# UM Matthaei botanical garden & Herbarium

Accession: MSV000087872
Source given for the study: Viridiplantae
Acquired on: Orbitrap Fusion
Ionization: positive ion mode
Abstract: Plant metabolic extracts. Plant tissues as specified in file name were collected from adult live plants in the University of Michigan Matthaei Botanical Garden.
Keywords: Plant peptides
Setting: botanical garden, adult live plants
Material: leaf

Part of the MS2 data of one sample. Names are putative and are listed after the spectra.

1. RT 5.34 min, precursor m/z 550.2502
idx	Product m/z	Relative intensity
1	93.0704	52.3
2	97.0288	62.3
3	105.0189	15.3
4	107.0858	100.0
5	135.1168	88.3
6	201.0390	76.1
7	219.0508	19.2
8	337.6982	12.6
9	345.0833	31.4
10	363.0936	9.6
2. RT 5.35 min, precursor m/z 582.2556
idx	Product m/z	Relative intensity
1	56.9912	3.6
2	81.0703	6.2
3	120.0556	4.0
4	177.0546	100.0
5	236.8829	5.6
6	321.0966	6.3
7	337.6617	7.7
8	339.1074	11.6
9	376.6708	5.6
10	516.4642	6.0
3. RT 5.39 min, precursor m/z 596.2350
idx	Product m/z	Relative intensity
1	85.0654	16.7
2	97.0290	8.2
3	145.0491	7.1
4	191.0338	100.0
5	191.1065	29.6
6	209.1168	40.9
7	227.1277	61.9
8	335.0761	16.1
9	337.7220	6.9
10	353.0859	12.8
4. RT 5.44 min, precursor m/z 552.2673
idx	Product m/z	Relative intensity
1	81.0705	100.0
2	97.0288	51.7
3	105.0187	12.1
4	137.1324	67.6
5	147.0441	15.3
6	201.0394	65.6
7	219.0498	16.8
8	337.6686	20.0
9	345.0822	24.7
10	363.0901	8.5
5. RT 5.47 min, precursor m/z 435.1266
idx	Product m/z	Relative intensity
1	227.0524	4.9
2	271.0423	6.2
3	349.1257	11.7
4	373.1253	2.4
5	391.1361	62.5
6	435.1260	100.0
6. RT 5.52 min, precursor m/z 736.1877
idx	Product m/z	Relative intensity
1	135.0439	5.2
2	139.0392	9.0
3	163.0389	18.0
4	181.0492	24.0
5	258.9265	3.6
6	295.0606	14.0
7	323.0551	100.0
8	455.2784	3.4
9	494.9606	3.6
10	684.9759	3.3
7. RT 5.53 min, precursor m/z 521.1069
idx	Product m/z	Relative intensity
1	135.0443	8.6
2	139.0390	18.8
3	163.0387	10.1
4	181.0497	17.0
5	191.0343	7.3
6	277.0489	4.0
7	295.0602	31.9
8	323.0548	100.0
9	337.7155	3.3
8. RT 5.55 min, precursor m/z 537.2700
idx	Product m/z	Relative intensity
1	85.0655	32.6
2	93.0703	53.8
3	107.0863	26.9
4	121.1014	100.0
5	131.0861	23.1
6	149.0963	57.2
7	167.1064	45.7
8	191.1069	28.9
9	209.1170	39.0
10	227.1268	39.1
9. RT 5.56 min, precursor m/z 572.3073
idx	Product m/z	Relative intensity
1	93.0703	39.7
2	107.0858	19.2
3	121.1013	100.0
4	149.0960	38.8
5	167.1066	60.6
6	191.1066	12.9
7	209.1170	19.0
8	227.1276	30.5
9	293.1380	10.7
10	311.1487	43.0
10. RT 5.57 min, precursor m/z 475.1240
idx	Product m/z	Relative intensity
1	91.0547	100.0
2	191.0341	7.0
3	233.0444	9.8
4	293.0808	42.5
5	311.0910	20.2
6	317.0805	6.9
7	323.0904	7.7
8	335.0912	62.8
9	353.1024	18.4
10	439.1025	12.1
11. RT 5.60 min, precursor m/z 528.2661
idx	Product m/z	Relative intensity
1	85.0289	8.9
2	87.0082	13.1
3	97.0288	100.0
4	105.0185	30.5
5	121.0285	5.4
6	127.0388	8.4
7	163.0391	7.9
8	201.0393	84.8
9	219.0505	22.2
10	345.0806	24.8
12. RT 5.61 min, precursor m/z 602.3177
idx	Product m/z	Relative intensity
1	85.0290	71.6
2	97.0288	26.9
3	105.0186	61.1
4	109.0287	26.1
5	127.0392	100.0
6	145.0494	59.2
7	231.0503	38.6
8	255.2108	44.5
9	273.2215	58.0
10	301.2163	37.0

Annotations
1 (550.2502): Ion C24H40NO13+, likely [M+NH4]+ of C24H36O13; structure open.
Fragment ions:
  93.0704: C7H9+
  97.0288: C5H5O2+
  105.0189: C3H5O4+
  107.0858: C8H11+
  135.1168: C10H15+
  201.0390: C8H9O6+
  219.0508: C8H11O7+
  363.0936: C14H19O11+
2 (582.2556): Ion formula C28H40NO12+; adduct and structure open.
Fragment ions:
  81.0703: C6H9+
  177.0546: C10H9O3+
  321.0966: C16H17O7+
  339.1074: C16H19O8+
3 (596.2350): Ion C28H38NO13+, likely [M+NH4]+ of C28H34O13; structure open.
Fragment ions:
  85.0654: C5H9O+
  97.0290: C5H5O2+
  145.0491: C6H9O4+
  191.0338: C10H7O4+
  191.1065: C12H15O2+
  209.1168: C12H17O3+
  227.1277: C12H19O4+
  335.0761: C16H15O8+
4 (552.2673): Ion C24H42NO13+, likely [M+NH4]+ of C24H38O13; structure open.
Fragment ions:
  81.0705: C6H9+
  97.0288: C5H5O2+
  105.0187: C3H5O4+
  137.1324: C10H17+
  147.0441: C9H7O2+
  201.0394: C8H9O6+
  219.0498: C8H11O7+
5 (435.1266): Ion C19H24NaO10+, likely [M+Na]+ of C19H24O10; structure open.
Candidates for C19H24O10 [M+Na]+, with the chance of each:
  C=CCc1ccc(OC2OC(COC(=O)CC(=O)O)C(O)C(O)C2O)c(OC)c1: 0.45
  not listed: 0.55
Fragment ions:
  227.0524: C8H12NaO6+
  271.0423: C9H12NaO8+
  349.1257: C16H22NaO7+
  391.1361: C18H24NaO8+
  435.1260: C19H24NaO10+ precursor
6 (736.1877): Ion C36H34NO16+, likely [M+NH4]+ of C36H30O16; structure open.
Candidates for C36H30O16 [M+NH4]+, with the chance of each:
  Salvianolic acid B, O=C(C=Cc1ccc(O)c2c1C(C(=O)OC(Cc1ccc(O)c(O)c1)C(=O)O)C(c1ccc(O)c(O)c1)O2)OC(Cc1ccc(O)c(O)c1)C(=O)O: 0.21
  not listed: 0.79
Fragment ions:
  135.0439: C8H7O2+
  139.0392: C7H7O3+
  163.0389: C9H7O3+
  181.0492: C9H9O4+
  295.0606: C17H11O5+
  323.0551: C18H11O6+
7 (521.1069): Ion C27H21O11+, likely [M+H]+ of C27H20O11; structure open.
Candidates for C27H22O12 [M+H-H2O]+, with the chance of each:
  Lithospermic acid, O=C(C=Cc1ccc(O)c2c1C(C(=O)O)C(c1ccc(O)c(O)c1)O2)OC(Cc1ccc(O)c(O)c1)C(=O)O: 0.09
  O=C(O)C=Cc1ccc(O)c2c1C(C(=O)OC(Cc1ccc(O)c(O)c1)C(=O)O)C(c1ccc(O)c(O)c1)O2: 0.08
  not listed: 0.83
Fragment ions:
  135.0443: C8H7O2+
  139.0390: C7H7O3+
  163.0387: C9H7O3+
  181.0497: C9H9O4+
  191.0343: C10H7O4+
  295.0602: C17H11O5+
  323.0548: C18H11O6+
8 (537.2700): Ion formula C28H41O10+; adduct and structure open.
Fragment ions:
  85.0655: C5H9O+
  93.0703: C7H9+
  107.0863: C8H11+
  121.1014: C9H13+
  131.0861: C10H11+
  149.0963: C10H13O+
  167.1064: C10H15O2+
  191.1069: C12H15O2+
  209.1170: C12H17O3+
9 (572.3073): Ion C28H46NO11+, likely [M+NH4]+ of C28H42O11; structure open.
Fragment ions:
  93.0703: C7H9+
  107.0858: C8H11+
  121.1013: C9H13+
  149.0960: C10H13O+
  167.1066: C10H15O2+
  191.1066: C12H15O2+
  209.1170: C12H17O3+
  227.1276: C12H19O4+
  293.1380: C16H21O5+
  311.1487: C16H23O6+
10 (475.1240): Best ion formula, uncertain: C23H23O11+.
Fragment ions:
  91.0547: C7H7+
  191.0341: C10H7O4+
  233.0444: C12H9O5+
  293.0808: C18H13O4+
  311.0910: C18H15O5+
  317.0805: C20H13O4+
  335.0912: C20H15O5+
  353.1024: C20H17O6+
  439.1025: C23H19O9+
11 (528.2661): Ion C22H42NO13+, likely [M+NH4]+ of C22H38O13; structure open.
Fragment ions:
  85.0289: C4H5O2+
  87.0082: C3H3O3+
  97.0288: C5H5O2+
  105.0185: C3H5O4+
  121.0285: C7H5O2+
  127.0388: C6H7O3+
  163.0391: C9H7O3+
  201.0393: C8H9O6+
  219.0505: C8H11O7+
12 (602.3177): Ion C29H48NO12+, likely [M+NH4]+ of C29H44O12; structure open.
Fragment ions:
  85.0290: C4H5O2+
  97.0288: C5H5O2+
  105.0186: C3H5O4+
  109.0287: C6H5O2+
  127.0392: C6H7O3+
  145.0494: C6H9O4+
  231.0503: C9H11O7+
  255.2108: C19H27+
  273.2215: C19H29O+
  301.2163: C20H29O2+
